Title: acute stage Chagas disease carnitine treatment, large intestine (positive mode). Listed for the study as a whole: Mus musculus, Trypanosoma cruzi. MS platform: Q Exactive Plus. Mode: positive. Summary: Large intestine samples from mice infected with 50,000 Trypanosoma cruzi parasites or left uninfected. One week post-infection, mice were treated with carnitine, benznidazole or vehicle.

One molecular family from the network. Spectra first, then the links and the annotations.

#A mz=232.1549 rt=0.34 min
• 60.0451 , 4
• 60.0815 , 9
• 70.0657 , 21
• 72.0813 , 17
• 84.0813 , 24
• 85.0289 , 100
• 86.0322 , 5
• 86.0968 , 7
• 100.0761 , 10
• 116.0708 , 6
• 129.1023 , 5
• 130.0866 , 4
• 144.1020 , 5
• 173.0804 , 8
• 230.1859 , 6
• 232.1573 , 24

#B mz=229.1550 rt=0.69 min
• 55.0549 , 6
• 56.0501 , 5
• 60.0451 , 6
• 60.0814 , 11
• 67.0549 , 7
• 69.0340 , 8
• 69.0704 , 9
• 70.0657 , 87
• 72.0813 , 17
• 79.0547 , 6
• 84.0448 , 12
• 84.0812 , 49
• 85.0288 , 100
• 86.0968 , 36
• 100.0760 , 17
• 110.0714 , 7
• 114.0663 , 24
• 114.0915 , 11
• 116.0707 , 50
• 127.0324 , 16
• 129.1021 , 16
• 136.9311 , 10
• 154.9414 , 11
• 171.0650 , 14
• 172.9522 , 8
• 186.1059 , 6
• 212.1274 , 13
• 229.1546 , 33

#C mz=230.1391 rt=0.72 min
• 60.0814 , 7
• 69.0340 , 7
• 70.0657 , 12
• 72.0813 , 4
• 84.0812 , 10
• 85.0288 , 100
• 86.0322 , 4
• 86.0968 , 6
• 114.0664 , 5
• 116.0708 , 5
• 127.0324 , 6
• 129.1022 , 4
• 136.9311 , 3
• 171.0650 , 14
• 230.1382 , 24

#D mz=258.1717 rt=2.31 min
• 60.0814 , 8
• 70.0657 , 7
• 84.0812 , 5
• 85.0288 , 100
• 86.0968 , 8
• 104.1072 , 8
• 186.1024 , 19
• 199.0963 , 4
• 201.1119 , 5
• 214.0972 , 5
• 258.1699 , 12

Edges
A - C: 2.0158 (+H2)
C - B: 0.9841 (+O -HN)
D - C: 28.0326 (+C2H4)

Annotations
A: Peaks explained: 85.0289 C4H5O2+, 84.0813 C5H10N+. acylcarnitine; CAR 4:0; C11H21NO4; [M+H]+. Branching and the place of the chain on the backbone are not determined.
C: Fragment formulas: 171.0650 C8H11O4+, 85.0288 C4H5O2+. acylcarnitine; CAR 4:1; C11H19NO4; [M+H]+. Double-bond position and branching are not determined.
B: Ion C11H21N2O3+, likely [M+H]+ of C11H20N2O3; structure open. Class: Carboxylic acids and derivatives.
D: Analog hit: CAR 5:0 | [M]+ | delta +12.0000 | +C. 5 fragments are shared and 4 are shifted. That gives C13H24NO4+. The link is tentative.
